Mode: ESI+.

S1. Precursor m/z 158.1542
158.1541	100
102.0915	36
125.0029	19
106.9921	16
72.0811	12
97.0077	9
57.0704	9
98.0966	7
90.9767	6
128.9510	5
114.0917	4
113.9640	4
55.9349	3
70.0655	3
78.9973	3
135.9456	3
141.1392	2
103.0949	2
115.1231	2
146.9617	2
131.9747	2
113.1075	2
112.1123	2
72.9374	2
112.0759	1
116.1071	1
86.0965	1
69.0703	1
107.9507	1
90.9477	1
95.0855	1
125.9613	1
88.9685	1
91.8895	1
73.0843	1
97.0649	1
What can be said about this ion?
The ion is C9H20NO+. Confidence 1.00. RT 245 s.
Peaks: 57.0704 = C4H9+ (loss of C5H11NO); 70.0655 = C4H8N+ (loss of C5H12O); 72.0811 = C4H10N+ (loss of C5H10O); 98.0966 = C6H12N+ (loss of C3H8O); 102.0915 = C5H12NO+ (loss of C4H8); 112.1123 = C7H14N+ (loss of C2H6O); 114.0917 = C6H12NO+ (loss of C3H8); 158.1541 = C9H20NO+ (precursor)

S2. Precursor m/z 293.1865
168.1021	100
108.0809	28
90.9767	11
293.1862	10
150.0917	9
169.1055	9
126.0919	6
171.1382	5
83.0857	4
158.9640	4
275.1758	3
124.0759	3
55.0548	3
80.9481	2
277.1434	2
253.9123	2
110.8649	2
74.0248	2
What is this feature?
The ion is C16H25N2O3+. Confidence 0.98. RT 214 s.
Peaks: 83.0857 = C6H11+; 108.0809 = C7H10N+ (loss of C9H15NO3); 126.0919 = C7H12NO+ (loss of C9H13NO2); 150.0917 = C9H12NO+ (loss of C7H13NO2); 168.1021 = C9H14NO2+ (loss of C7H11NO); 171.1382 = C10H19O2+ (loss of C6H6N2O); 293.1862 = C16H25N2O3+ (precursor)

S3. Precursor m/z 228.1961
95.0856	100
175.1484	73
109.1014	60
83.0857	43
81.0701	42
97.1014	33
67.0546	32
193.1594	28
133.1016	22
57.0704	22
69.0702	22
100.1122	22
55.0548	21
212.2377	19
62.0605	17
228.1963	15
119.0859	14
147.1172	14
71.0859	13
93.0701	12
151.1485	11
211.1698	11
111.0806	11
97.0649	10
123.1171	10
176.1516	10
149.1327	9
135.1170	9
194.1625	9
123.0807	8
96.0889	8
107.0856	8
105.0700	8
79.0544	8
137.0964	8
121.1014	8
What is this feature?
The ion is C13H26NO2+. Confidence 1.00. RT 254 s.
Peaks: 55.0548 = C4H7+ (loss of C9H19NO2); 57.0704 = C4H9+ (loss of C9H17NO2); 62.0605 = C2H8NO+ (loss of C11H18O); 67.0546 = C5H7+ (loss of C8H19NO2); 69.0702 = C5H9+ (loss of C8H17NO2); 71.0859 = C5H11+ (loss of C8H15NO2); 79.0544 = C6H7+ (loss of C7H19NO2); 81.0701 = C6H9+ (loss of C7H17NO2); 83.0857 = C6H11+ (loss of C7H15NO2); 93.0701 = C7H9+ (loss of C6H17NO2); 95.0856 = C7H11+ (loss of C6H15NO2); 97.0649 = C6H9O+ (loss of C7H17NO); 97.1014 = C7H13+ (loss of C6H13NO2); 100.1122 = C6H14N+ (loss of C7H12O2); 105.0700 = C8H9+ (loss of C5H17NO2); 107.0856 = C8H11+ (loss of C5H15NO2); 109.1014 = C8H13+ (loss of C5H13NO2); 111.0806 = C7H11O+ (loss of C6H15NO); 119.0859 = C9H11+ (loss of C4H15NO2); 121.1014 = C9H13+ (loss of C4H13NO2); 123.0807 = C8H11O+ (loss of C5H15NO); 123.1171 = C9H15+ (loss of C4H11NO2); 133.1016 = C10H13+ (loss of C3H13NO2); 135.1170 = C10H15+ (loss of C3H11NO2); 147.1172 = C11H15+ (loss of C2H11NO2); 149.1327 = C11H17+ (loss of C2H9NO2); 151.1485 = C11H19+ (loss of C2H7NO2); 175.1484 = C13H19+ (loss of 2 H2O + NH3); 193.1594 = C13H21O+ (loss of H2O + NH3); 211.1698 = C13H23O2+ (loss of NH3); 228.1963 = C13H26NO2+ (precursor)

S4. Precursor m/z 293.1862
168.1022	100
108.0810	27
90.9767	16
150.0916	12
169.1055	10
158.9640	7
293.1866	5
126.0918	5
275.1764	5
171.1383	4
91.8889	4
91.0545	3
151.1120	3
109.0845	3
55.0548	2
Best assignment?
The ion is C16H25N2O3+. Confidence 0.98. RT 255 s.
Peaks: 108.0810 = C7H10N+ (loss of C9H15NO3); 126.0918 = C7H12NO+ (loss of C9H13NO2); 150.0916 = C9H12NO+ (loss of C7H13NO2); 168.1022 = C9H14NO2+ (loss of C7H11NO); 171.1383 = C10H19O2+ (loss of C6H6N2O); 275.1764 = C16H23N2O2+ (loss of H2O); 293.1866 = C16H25N2O3+ (precursor)

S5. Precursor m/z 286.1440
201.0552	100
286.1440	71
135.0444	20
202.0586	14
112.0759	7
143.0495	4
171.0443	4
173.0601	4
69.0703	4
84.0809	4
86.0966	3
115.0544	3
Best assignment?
Level 2: Piperine | C17H19NO3 | [M+H]+ | O=C(C=CC=Cc1ccc2c(c1)OCO2)N1CCCCC1. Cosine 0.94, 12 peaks. RT 278 s.
Peaks: 69.0703 = C5H9+; 84.0809 = C5H10N+ tetrahydropyridinium (piperidine type); 86.0966 = C5H12N+ (piece *N1CCCCC1); 112.0759 = C6H10NO+ (piece *C(=O)N1CCCCC1); 115.0544 = C9H7+ (loss of C8H13NO3); 135.0444 = C8H7O2+ (loss of C9H13NO); 143.0495 = C10H7O+ (loss of C7H13NO2); 171.0443 = C11H7O2+ (loss of C6H13NO); 173.0601 = C11H9O2+ (piece *C=CC=Cc1ccc2c(c1)OCO2); 201.0552 = C12H9O3+ (piece *C(=O)C=CC=Cc1ccc2c(c1)OCO2); 286.1440 = C17H20NO3+ (precursor)

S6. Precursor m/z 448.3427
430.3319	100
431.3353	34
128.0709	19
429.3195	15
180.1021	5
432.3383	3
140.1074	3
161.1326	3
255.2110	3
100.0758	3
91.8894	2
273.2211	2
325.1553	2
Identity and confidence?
The ion is C27H46NO4+. Confidence 1.00. RT 211 s.
Peaks: 128.0709 = C6H10NO2+; 180.1021 = C10H14NO2+; 430.3319 = C27H44NO3+ (loss of H2O)

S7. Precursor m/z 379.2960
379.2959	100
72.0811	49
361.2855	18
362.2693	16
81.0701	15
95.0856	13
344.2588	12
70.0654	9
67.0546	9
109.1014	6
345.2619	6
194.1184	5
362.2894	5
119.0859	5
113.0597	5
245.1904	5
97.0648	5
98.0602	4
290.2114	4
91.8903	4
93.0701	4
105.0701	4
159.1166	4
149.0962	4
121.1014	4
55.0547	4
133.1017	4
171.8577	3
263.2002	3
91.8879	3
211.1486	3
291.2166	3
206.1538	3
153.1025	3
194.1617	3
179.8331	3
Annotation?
Likely formula C22H38N2O3 ([M+H]+, ion C22H39N2O3+). Confidence 0.80. RT 232 s.
Peaks: 55.0547 = C4H7+; 67.0546 = C5H7+; 70.0654 = C4H8N+; 72.0811 = C4H10N+; 81.0701 = C6H9+; 93.0701 = C7H9+; 95.0856 = C7H11+; 97.0648 = C6H9O+; 98.0602 = C5H8NO+; 105.0701 = C8H9+; 109.1014 = C8H13+; 113.0597 = C6H9O2+; 119.0859 = C9H11+; 121.1014 = C9H13+; 133.1017 = C10H13+; 149.0962 = C10H13O+; 153.1025 = C8H13N2O+; 159.1166 = C12H15+; 194.1184 = C11H16NO2+ (loss of C11H23NO); 206.1538 = C13H20NO+ (loss of C9H19NO2); 245.1904 = C17H25O+ (loss of C5H14N2O2); 263.2002 = C17H27O2+ (loss of C5H12N2O); 290.2114 = C18H28NO2+ (loss of C4H11NO); 344.2588 = C22H34NO2+ (loss of H2O + NH3); 361.2855 = C22H37N2O2+ (loss of H2O); 362.2693 = C22H36NO3+ (loss of NH3); 379.2959 = C22H39N2O3+ (precursor)

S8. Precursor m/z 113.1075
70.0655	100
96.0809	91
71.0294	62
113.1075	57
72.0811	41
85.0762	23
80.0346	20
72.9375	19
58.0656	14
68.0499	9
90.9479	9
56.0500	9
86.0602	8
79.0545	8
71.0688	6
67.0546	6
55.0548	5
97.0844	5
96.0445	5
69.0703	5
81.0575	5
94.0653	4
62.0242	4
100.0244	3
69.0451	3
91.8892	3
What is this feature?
The ion is C6H13N2+. Confidence 1.00. RT 229 s.
Peaks: 55.0548 = C4H7+ (loss of C2H6N2); 56.0500 = C3H6N+ (loss of C3H7N); 58.0656 = C3H8N+ (loss of C3H5N); 67.0546 = C5H7+ (loss of CH6N2); 68.0499 = C4H6N+ (loss of C2H7N); 69.0703 = C5H9+ (loss of CH4N2); 70.0655 = C4H8N+ (loss of C2H5N); 72.0811 = C4H10N+ (loss of C2H3N); 85.0762 = C4H9N2+ (loss of C2H4); 96.0809 = C6H10N+ (loss of NH3); 113.1075 = C6H13N2+ (precursor)

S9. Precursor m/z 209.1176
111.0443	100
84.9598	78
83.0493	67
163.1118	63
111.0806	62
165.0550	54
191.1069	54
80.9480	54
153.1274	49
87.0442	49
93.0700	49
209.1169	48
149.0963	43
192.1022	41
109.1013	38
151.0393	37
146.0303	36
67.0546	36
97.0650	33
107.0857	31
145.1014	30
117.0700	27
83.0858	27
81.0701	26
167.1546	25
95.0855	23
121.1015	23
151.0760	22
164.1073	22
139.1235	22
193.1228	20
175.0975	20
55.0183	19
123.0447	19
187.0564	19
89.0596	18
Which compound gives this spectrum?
The ion is C12H17O3+. Possibly formed in the source. Confidence 0.97. RT 196 s.
Peaks: 55.0183 = C3H3O+ (loss of C9H14O2); 67.0546 = C5H7+ (loss of C7H10O3); 81.0701 = C6H9+ (loss of C6H8O3); 83.0493 = C5H7O+ (loss of C7H10O2); 83.0858 = C6H11+ (loss of C6H6O3); 87.0442 = C4H7O2+ (loss of C8H10O); 93.0700 = C7H9+ (loss of C5H8O3); 95.0855 = C7H11+ (loss of C5H6O3); 97.0650 = C6H9O+ (loss of C6H8O2); 107.0857 = C8H11+ (loss of C4H6O3); 109.1013 = C8H13+ (loss of C4H4O3); 111.0443 = C6H7O2+ (loss of C6H10O); 111.0806 = C7H11O+ (loss of C5H6O2); 117.0700 = C9H9+ (loss of C3H8O3); 121.1015 = C9H13+ (loss of C3H4O3); 123.0447 = C7H7O2+ (loss of C5H10O); 145.1014 = C11H13+ (loss of CH2O2 + H2O); 149.0963 = C10H13O+ (loss of C2H4O2); 151.0393 = C8H7O3+ (loss of C4H10); 151.0760 = C9H11O2+ (loss of C3H6O); 153.1274 = C10H17O+ (loss of C2O2); 163.1118 = C11H15O+ (loss of CH2O2); 165.0550 = C9H9O3+ (loss of C3H8); 191.1069 = C12H15O2+ (loss of H2O); 209.1169 = C12H17O3+ (precursor)

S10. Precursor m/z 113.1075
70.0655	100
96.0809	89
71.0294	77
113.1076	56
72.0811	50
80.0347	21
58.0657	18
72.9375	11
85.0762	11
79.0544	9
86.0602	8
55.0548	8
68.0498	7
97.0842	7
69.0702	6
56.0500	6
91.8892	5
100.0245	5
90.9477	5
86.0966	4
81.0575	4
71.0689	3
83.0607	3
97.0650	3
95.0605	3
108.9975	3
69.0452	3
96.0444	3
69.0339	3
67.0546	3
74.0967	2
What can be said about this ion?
The ion is C6H13N2+. Confidence 1.00. RT 276 s.
Peaks: 55.0548 = C4H7+ (loss of C2H6N2); 56.0500 = C3H6N+ (loss of C3H7N); 58.0657 = C3H8N+ (loss of C3H5N); 68.0498 = C4H6N+ (loss of C2H7N); 69.0702 = C5H9+ (loss of CH4N2); 70.0655 = C4H8N+ (loss of C2H5N); 72.0811 = C4H10N+ (loss of C2H3N); 85.0762 = C4H9N2+ (loss of C2H4); 96.0809 = C6H10N+ (loss of NH3); 113.1076 = C6H13N2+ (precursor)

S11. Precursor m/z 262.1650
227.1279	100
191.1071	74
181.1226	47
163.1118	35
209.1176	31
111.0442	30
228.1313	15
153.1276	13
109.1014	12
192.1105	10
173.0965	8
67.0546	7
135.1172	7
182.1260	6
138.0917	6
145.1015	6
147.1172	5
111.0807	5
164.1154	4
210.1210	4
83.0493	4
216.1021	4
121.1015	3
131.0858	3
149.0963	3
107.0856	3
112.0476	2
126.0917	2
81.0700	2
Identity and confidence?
Likely formula C12H20O5 ([M+NH4]+, ion C12H24NO5+). Confidence 0.99. RT 194 s.
Peaks: 67.0546 = C5H7+ (loss of C7H17NO5); 109.1014 = C8H13+ (loss of C4H11NO5); 111.0442 = C6H7O2+ (loss of C6H17NO3); 111.0807 = C7H11O+ (loss of C5H13NO4); 135.1172 = C10H15+ (loss of C2H9NO5); 145.1015 = C11H13+ (loss of CH11NO5); 147.1172 = C11H15+ (loss of CH9NO5); 153.1276 = C10H17O+ (loss of C2H7NO4); 163.1118 = C11H15O+ (loss of CH9NO4); 173.0965 = C12H13O+ (loss of H11NO4); 181.1226 = C11H17O2+ (loss of CH7NO3); 191.1071 = C12H15O2+ (loss of H9NO3); 209.1176 = C12H17O3+ (loss of 2 H2O + NH3); 227.1279 = C12H19O4+ (loss of H2O + NH3)
Structure candidates for C12H20O5 [M+NH4]+, most likely first: 4-Oxododecanedioic acid, O=C(O)CCCCCCCC(=O)CCC(=O)O, p=30%; 6-Oxododecanedioic acid, O=C(O)CCCCCC(=O)CCCCC(=O)O, p=4%; other, p=66%

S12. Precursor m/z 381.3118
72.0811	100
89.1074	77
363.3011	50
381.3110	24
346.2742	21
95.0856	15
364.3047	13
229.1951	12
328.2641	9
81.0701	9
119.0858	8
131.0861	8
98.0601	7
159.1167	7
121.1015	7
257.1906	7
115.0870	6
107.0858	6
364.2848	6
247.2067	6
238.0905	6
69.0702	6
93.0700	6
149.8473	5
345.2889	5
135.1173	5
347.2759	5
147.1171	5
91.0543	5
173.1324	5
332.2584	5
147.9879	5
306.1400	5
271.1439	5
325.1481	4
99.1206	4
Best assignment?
Likely formula C22H40N2O3 ([M+H]+, ion C22H41N2O3+). Confidence 0.80. RT 216 s.
Peaks: 69.0702 = C5H9+; 72.0811 = C4H10N+; 81.0701 = C6H9+; 89.1074 = C4H13N2+; 91.0543 = C7H7+; 93.0700 = C7H9+; 95.0856 = C7H11+; 98.0601 = C5H8NO+; 107.0858 = C8H11+; 115.0870 = C5H11N2O+; 119.0858 = C9H11+; 121.1015 = C9H13+; 131.0861 = C10H11+; 135.1173 = C10H15+; 147.1171 = C11H15+; 159.1167 = C12H15+; 173.1324 = C13H17+; 247.2067 = C17H27O+ (loss of C5H14N2O2); 328.2641 = C22H34NO+ (loss of 2 H2O + NH3); 332.2584 = C21H34NO2+ (loss of CH7NO); 346.2742 = C22H36NO2+ (loss of H2O + NH3); 363.3011 = C22H39N2O2+ (loss of H2O); 364.2848 = C22H38NO3+ (loss of NH3); 381.3110 = C22H41N2O3+ (precursor)
Structure candidates for C22H40N2O3 [M+H]+, most likely first: CCCCCC(O)C=CC1CCC(=O)C1CCCCC(=O)NCCCCN (in silico), p=11%; other, p=89%

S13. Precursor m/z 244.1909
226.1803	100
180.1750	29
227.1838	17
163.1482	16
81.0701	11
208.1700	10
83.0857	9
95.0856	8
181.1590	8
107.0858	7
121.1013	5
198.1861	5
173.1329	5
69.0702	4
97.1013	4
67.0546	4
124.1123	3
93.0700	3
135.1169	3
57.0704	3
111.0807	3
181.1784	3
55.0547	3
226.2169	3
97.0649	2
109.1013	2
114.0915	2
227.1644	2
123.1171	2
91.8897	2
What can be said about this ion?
Likely formula C13H25NO3 ([M+H]+, ion C13H26NO3+). Confidence 0.98. RT 229 s.
Peaks: 81.0701 = C6H9+ (loss of C7H17NO3); 83.0857 = C6H11+ (loss of C7H15NO3); 95.0856 = C7H11+ (loss of C6H15NO3); 107.0858 = C8H11+ (loss of C5H15NO3); 121.1013 = C9H13+ (loss of C4H13NO3); 163.1482 = C12H19+ (loss of CH7NO3); 173.1329 = C13H17+ (loss of H9NO3); 180.1750 = C12H22N+ (loss of CH2O2 + H2O); 181.1590 = C12H21O+ (loss of CH5NO2); 198.1861 = C12H24NO+ (loss of CH2O2); 208.1700 = C13H22NO+ (loss of 2 H2O); 226.1803 = C13H24NO2+ (loss of H2O)
Structure candidates for C13H25NO3 [M+H]+, most likely first: 13-amino-13-oxotridecanoic acid, NC(=O)CCCCCCCCCCCC(=O)O (in silico), p=21%; other, p=79%

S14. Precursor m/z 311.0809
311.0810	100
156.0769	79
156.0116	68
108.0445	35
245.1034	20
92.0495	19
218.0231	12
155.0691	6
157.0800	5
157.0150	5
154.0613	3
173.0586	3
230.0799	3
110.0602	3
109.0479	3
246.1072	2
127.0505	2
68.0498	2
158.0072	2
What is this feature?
[M+H]+, C12H14N4O4S, COc1cc(NS(=O)(=O)c2ccc(N)cc2)nc(OC)n1, Sulfadimethoxine [level 2] Alternative with the same formula: Sulfadoxine (COc1ncnc(NS(=O)(=O)c2ccc(N)cc2)c1OC). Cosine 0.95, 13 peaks. RT 202 s.
Peaks: 92.0495 = C6H6N+; 108.0445 = C6H6NO+; 110.0602 = C6H8NO+; 127.0505 = C5H7N2O2+ (loss of C7H8N2O2S); 154.0613 = C6H8N3O2+ (loss of C6H7NO2S); 156.0116 = C6H6NO2S+ (loss of C6H9N3O2); 156.0769 = C6H10N3O2+ (loss of C6H5NO2S); 218.0231 = C6H8N3O4S+ (loss of C6H7N); 245.1034 = C12H13N4O2+ (loss of H2O2S); 311.0810 = C12H15N4O4S+ (precursor)

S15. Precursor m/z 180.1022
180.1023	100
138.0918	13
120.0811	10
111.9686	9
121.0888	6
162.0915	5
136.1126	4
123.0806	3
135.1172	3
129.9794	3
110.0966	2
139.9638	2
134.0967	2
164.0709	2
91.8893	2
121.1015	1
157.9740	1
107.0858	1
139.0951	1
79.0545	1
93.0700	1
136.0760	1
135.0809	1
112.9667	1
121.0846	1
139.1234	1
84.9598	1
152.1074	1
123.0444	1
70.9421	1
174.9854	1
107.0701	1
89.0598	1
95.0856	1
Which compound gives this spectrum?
The ion is C10H14NO2+. Confidence 1.00. RT 197 s.
Peaks: 79.0545 = C6H7+ (loss of C4H7NO2); 93.0700 = C7H9+ (loss of C3H5NO2); 95.0856 = C7H11+ (loss of C3H3NO2); 107.0858 = C8H11+ (loss of C2H3NO2); 110.0966 = C7H12N+ (loss of C3H2O2); 120.0811 = C8H10N+ (loss of C2H4O2); 121.0888 = C8H11N+•; 121.1015 = C9H13+ (loss of CHNO2); 123.0444 = C7H7O2+ (loss of C3H7N); 123.0806 = C8H11O+ (loss of C2H3NO); 134.0967 = C9H12N+ (loss of CH2O2); 135.0809 = C9H11O+ (loss of CH3NO); 136.0760 = C8H10NO+ (loss of C2H4O); 136.1126 = C9H14N+ (loss of CO2); 138.0918 = C8H12NO+ (loss of C2H2O); 152.1074 = C9H14NO+ (loss of CO); 162.0915 = C10H12NO+ (loss of H2O); 164.0709 = C9H10NO2+ (loss of CH4); 180.1023 = C10H14NO2+ (precursor)

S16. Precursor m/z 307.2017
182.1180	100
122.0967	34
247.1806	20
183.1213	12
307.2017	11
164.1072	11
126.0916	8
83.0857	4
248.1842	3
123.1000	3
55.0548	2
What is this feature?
Ion formula probably C17H27N2O3+. Confidence 0.51. RT 219 s.
Peaks: 83.0857 = C6H11+; 122.0967 = C8H12N+ (loss of C9H15NO3); 126.0916 = C7H12NO+ (loss of C10H15NO2); 164.1072 = C10H14NO+ (loss of C7H13NO2); 182.1180 = C10H16NO2+ (loss of C7H11NO); 247.1806 = C15H23N2O+ (loss of C2H4O2); 307.2017 = C17H27N2O3+ (precursor)

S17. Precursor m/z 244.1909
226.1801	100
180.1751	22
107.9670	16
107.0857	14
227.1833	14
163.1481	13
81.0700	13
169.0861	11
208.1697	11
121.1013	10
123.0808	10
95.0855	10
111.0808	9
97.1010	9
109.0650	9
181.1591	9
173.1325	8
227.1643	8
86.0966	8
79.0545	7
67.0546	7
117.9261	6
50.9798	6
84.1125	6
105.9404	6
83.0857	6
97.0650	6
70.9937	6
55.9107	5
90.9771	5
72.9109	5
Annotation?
Likely formula C13H25NO3 ([M+H]+, ion C13H26NO3+). Confidence 0.93. RT 273 s.
Peaks: 67.0546 = C5H7+ (loss of C8H19NO3); 79.0545 = C6H7+ (loss of C7H19NO3); 81.0700 = C6H9+ (loss of C7H17NO3); 83.0857 = C6H11+ (loss of C7H15NO3); 86.0966 = C5H12N+ (loss of C8H14O3); 95.0855 = C7H11+ (loss of C6H15NO3); 97.0650 = C6H9O+ (loss of C7H17NO2); 97.1010 = C7H13+ (loss of C6H13NO3); 107.0857 = C8H11+ (loss of C5H15NO3); 109.0650 = C7H9O+ (loss of C6H17NO2); 111.0808 = C7H11O+ (loss of C6H15NO2); 121.1013 = C9H13+ (loss of C4H13NO3); 123.0808 = C8H11O+ (loss of C5H15NO2); 163.1481 = C12H19+ (loss of CH7NO3); 173.1325 = C13H17+ (loss of H9NO3); 180.1751 = C12H22N+ (loss of CH2O2 + H2O); 181.1591 = C12H21O+ (loss of CH5NO2); 208.1697 = C13H22NO+ (loss of 2 H2O); 226.1801 = C13H24NO2+ (loss of H2O); 227.1643 = C13H23O3+ (loss of NH3)
Structure candidates for C13H25NO3 [M+H]+, most likely first: 13-amino-13-oxotridecanoic acid, NC(=O)CCCCCCCCCCCC(=O)O (in silico), p=21%; other, p=79%

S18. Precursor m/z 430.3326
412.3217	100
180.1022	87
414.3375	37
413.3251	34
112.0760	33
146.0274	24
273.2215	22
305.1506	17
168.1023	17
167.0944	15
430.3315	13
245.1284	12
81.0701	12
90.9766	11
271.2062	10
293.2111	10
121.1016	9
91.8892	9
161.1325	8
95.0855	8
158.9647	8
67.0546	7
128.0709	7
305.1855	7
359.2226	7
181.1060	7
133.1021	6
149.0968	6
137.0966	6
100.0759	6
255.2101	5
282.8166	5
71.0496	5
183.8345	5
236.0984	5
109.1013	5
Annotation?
The ion is C27H44NO3+. Confidence 1.00. RT 228 s.
Peaks: 67.0546 = C5H7+; 71.0496 = C4H7O+; 81.0701 = C6H9+; 95.0855 = C7H11+; 100.0759 = C5H10NO+; 109.1013 = C8H13+; 112.0760 = C6H10NO+; 121.1016 = C9H13+; 128.0709 = C6H10NO2+; 133.1021 = C10H13+; 137.0966 = C9H13O+; 149.0968 = C10H13O+; 161.1325 = C12H17+; 167.0944 = C9H13NO2+•; 168.1023 = C9H14NO2+; 180.1022 = C10H14NO2+; 271.2062 = C19H27O+ (loss of C8H17NO2); 273.2215 = C19H29O+ (loss of C8H15NO2); 293.2111 = C18H29O3+ (loss of C9H15N); 412.3217 = C27H42NO2+ (loss of H2O); 430.3315 = C27H44NO3+ (precursor)

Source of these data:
Source: Homo sapiens
Mass spectrometer: Q Exactive
Study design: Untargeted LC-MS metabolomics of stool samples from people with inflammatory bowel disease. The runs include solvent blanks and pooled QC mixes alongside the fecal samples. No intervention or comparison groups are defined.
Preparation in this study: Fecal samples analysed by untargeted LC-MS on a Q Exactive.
Clinical group: inflammatory bowel disease
Material: feces
Study: IBD Stool Samples Metabolomics
Keywords: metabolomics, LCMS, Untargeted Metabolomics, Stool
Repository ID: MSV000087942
